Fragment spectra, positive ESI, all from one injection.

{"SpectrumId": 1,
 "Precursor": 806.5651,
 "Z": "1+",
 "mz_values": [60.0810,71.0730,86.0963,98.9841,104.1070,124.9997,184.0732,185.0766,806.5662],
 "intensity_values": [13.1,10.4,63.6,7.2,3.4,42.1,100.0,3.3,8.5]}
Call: Fragments are those of a phosphatidylcholine. Mass fits PC 38:6, C46H80NO8P, as [M+H]+. Sum composition; the individual chains are not resolved. Retention time: 15.5 min.
Peak assignments: 806.5662 precursor | 184.0732 C5H15NO4P+ | 124.9997 C2H6O4P+ | 98.9841 H4O4P+ | 86.0963 C5H12N+ | 60.0810 C3H10N+

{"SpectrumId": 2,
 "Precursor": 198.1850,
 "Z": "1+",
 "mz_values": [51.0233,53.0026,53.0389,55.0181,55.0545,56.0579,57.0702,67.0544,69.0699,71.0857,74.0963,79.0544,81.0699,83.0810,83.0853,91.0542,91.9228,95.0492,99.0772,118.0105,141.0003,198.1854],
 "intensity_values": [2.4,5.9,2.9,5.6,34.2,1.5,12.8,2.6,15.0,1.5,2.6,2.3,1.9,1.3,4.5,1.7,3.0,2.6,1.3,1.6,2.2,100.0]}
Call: Composition C12H24NO+; not identified further. Retention time: 15.5 min.
Peak assignments: 198.1854 precursor | 95.0492 C6H7O+ | 91.0542 C7H7+ | 83.0853 C6H11+ | 81.0699 C6H9+ | 79.0544 C6H7+ | 74.0963 C4H12N+ | 71.0857 C5H11+ | 69.0699 C5H9+ | 67.0544 C5H7+ | 57.0702 C4H9+ | 55.0545 C4H7+ | 55.0181 C3H3O+ | 53.0389 C4H5+ | 53.0026 C3HO+ | 51.0233 C4H3+

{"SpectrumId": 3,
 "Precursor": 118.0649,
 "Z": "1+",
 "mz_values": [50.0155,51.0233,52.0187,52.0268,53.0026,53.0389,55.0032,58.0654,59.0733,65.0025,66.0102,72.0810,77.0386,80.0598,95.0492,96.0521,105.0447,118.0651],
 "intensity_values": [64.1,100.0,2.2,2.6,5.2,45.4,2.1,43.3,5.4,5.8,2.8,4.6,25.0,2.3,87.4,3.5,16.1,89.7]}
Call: Composition C8H8N+; not identified further. Retention time: 15.4 min.
Peak assignments: 118.0651 precursor | 77.0386 C6H5+ (loss of C2H3N) | 53.0389 C4H5+ (loss of C4H3N) | 51.0233 C4H3+ (loss of C4H5N) | 50.0155 C4H2+•

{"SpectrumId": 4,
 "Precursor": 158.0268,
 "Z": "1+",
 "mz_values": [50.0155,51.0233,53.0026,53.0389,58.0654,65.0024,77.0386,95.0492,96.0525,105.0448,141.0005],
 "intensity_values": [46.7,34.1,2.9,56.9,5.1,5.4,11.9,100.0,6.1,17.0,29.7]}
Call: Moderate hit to Benzenesulfonamide, S(N)(=O)(=O)c1ccccc1; C6H7NO2S as [M+H]+. The formula is firmer than the structure. Retention time: 15.3 min.
Peak assignments: 95.0492 C6H7O+ (loss of HNOS) | 77.0386 C6H5+ (loss of H3NO2S) | 65.0024 C4HO+ (loss of C2H7NOS) | 53.0389 C4H5+ | 51.0233 C4H3+ | 50.0155 C4H2+•

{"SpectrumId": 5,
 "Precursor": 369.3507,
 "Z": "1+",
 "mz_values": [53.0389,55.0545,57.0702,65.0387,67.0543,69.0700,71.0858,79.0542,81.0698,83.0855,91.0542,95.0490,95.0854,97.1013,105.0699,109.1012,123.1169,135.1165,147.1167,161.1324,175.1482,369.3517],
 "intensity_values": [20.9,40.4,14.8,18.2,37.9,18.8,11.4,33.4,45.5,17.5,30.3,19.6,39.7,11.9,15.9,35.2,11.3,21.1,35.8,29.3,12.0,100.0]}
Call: Composition C27H45+; not identified further. Likely class: Steroids and steroid derivatives. Retention time: 15.3 min.
Peak assignments: 369.3517 precursor | 175.1482 C13H19+ | 161.1324 C12H17+ | 147.1167 C11H15+ | 135.1165 C10H15+ | 123.1169 C9H15+ | 109.1012 C8H13+ | 105.0699 C8H9+ | 97.1013 C7H13+ | 95.0854 C7H11+ | 91.0542 C7H7+ | 83.0855 C6H11+ | 81.0698 C6H9+ | 79.0542 C6H7+ | 71.0858 C5H11+ | 69.0700 C5H9+ | 67.0543 C5H7+ | 65.0387 C5H5+ | 57.0702 C4H9+ | 55.0545 C4H7+ | 53.0389 C4H5+

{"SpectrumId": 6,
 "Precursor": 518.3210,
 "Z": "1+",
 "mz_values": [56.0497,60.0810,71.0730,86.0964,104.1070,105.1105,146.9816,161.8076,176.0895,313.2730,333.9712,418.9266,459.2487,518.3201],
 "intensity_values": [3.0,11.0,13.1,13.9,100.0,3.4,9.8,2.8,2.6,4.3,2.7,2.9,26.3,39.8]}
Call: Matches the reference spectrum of LPC 16:0: C24H50NO7P, ion [M+Na]+. Branching and the place of the chain on the backbone are not determined. Compound class: lysophosphatidylcholine. Retention time: 15.4 min.
Peak assignments: 518.3201 precursor | 459.2487 C21H41NaO7P+ (loss of C3H9N) | 313.2730 C19H37O3+ | 146.9816 C2H5NaO4P+ | 104.1070 C5H14NO+ | 86.0964 C5H12N+ | 60.0810 C3H10N+

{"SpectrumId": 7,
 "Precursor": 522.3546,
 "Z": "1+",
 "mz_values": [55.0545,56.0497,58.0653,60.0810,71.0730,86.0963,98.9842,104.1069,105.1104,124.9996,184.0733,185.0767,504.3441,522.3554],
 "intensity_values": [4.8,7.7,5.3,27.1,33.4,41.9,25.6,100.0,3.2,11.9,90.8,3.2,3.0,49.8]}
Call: LPC 18:1, C26H52NO7P, [M+H]+; lysophosphatidylcholine by its class-specific fragments. Retention time: 15.4 min.
Peak assignments: 522.3554 precursor | 184.0733 C5H15NO4P+ | 124.9996 C2H6O4P+ | 104.1069 C5H14NO+ | 98.9842 H4O4P+ | 86.0963 C5H12N+ | 60.0810 C3H10N+ | 58.0653 C3H8N+ | 56.0497 C3H6N+ | 55.0545 C4H7+

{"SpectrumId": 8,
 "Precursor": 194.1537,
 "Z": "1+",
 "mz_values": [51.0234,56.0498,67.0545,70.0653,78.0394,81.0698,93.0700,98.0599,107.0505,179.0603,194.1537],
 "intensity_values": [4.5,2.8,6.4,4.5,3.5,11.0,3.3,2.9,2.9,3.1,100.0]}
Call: Composition C12H20NO+; not identified further. Retention time: 15.5 min.
Ranked candidates for C12H19NO [M+H]+: 0.08 1-azatricyclo[7.3.1.05,13]tridecan-2-one, O=C1CCC2CCCC3CCCN1C32 | 0.06 O=C1CCCC2CC3CCCCC3N12 (in silico) | 0.05 1-azatricyclo[6.4.1.04,13]tridecan-12-one, O=C1CCCC2CCCC3CCN1C23 | 0.81 not listed
Peak assignments: 194.1537 precursor | 98.0599 C5H8NO+ (loss of C7H12) | 93.0700 C7H9+ | 81.0698 C6H9+ | 70.0653 C4H8N+ | 67.0545 C5H7+ | 56.0498 C3H6N+ | 51.0234 C4H3+

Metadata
Organism: Homo sapiens
MS platform: Q Exactive
Material: plasma
Clinical group: first episode psychosis
Dataset: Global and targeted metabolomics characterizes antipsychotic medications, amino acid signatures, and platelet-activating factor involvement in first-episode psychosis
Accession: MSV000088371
